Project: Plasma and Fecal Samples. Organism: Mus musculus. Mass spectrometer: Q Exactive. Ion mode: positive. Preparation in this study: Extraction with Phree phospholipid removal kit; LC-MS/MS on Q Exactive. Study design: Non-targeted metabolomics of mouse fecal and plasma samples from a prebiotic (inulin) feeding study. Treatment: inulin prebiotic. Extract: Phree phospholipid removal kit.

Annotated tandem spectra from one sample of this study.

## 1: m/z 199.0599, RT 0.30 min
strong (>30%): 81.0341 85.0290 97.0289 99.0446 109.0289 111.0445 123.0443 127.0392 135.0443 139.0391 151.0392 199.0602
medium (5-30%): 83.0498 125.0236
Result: Peaks explained: 139.0391 C7H7O3+, 127.0392 C6H7O3+, 123.0443 C7H7O2+, 109.0289 C6H5O2+, 99.0446 C5H7O2+, 97.0289 C5H5O2+. Ion formula C9H11O5+; adduct and structure open.

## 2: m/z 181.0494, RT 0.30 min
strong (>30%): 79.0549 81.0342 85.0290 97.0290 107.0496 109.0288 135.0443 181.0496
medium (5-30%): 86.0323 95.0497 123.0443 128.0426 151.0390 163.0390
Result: Fragments: 109.0288 C6H5O2+, 85.0290 C4H5O2+, 81.0342 C5H5O+. Ion formula C9H9O4+; adduct and structure open.

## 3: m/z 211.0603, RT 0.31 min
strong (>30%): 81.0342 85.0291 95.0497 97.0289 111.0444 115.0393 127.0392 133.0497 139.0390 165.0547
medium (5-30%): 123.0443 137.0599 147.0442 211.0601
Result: Fragments: 139.0390 C7H7O3+, 115.0393 C5H7O3+, 111.0444 C6H7O2+. Ion formula C10H11O5+; adduct and structure open.

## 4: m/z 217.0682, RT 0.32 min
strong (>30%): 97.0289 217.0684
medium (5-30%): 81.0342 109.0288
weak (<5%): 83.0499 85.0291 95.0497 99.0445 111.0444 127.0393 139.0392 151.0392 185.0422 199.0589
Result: Fragments: 109.0288 C6H5O2+, 99.0445 C5H7O2+, 97.0289 C5H5O2+, 81.0342 C5H5O+. Likely formula C7H14O6 ([M+Na]+, ion C7H14NaO6+).
Ranked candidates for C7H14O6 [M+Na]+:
- Methyl beta-galactoside, COC1OC(CO)C(O)C(O)C1O, p=0.16
- 3-O-Methyl-Beta-Glucopyranose, COC1C(O)C(O)OC(CO)C1O, p=0.06
- something else, p=0.78

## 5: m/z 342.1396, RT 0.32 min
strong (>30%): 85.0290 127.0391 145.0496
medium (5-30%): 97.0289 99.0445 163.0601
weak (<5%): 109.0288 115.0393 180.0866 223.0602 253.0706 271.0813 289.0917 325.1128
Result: Main product ions: 145.0496 C6H9O4+, 127.0391 C6H7O3+, 85.0290 C4H5O2+. Likely formula C12H20O10 ([M+NH4]+, ion C12H24NO10+).
Ranked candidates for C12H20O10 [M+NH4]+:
- bis-fructose 2',1:2,1'-dianhydride, OCC1OC2(COC3(CO2)OC(CO)C(O)C3O)C(O)C1O, p=0.11
- OCC1OC(O)C(O)C(O)C1OC1OC2COC(C2O)C1O, p=0.10
- OCC1OC2OCC3(OCC(O)C(O)C3O)OC2C(O)C1O, p=0.10
- OCC1OC2OC3C(OC(CO)C(O)C3O)OC2C(O)C1O, p=0.10
- OCC1OC2OCC3(OC(CO)C(O)C3O)OC2C(O)C1O, p=0.09
- something else, p=0.50

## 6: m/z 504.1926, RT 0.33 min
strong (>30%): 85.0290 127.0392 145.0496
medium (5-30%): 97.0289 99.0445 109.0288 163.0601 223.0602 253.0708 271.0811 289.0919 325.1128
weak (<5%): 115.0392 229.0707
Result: Assigned ions: 145.0496 C6H9O4+, 127.0392 C6H7O3+, 85.0290 C4H5O2+. Likely formula C18H30O15 ([M+NH4]+, ion C18H34NO15+). Likely class: Organooxygen compounds.

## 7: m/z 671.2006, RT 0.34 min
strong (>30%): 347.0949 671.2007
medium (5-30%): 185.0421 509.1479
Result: Fragment formulas: 509.1479 C18H30NaO15+, 347.0949 C12H20NaO10+. Ion formula C24H40NaO20+; adduct and structure open.

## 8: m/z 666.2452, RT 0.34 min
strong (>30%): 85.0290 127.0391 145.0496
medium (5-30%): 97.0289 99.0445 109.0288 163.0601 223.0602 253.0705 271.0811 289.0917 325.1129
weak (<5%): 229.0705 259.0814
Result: Assigned ions: 325.1129 C12H21O10+, 145.0496 C6H9O4+, 127.0391 C6H7O3+, 85.0290 C4H5O2+. Likely formula C24H40O20 ([M+NH4]+, ion C24H44NO20+). Likely class: Organooxygen compounds.
Ranked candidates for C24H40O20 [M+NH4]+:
- Cyclotetraglucose, OCC1OC2OCC3OC(OC4C(O)C(CO)OC(OCC5OC(OC(C1O)C2O)C(O)C(O)C5O)C4O)C(O)C(O)C3O, p=0.07
- OC1C2COC3OC(COC4OC(COC5OC(COC(O2)C(O)C1O)C(O)C(O)C5O)C(O)C(O)C4O)C(O)C(O)C3O, p=0.05
- something else, p=0.88
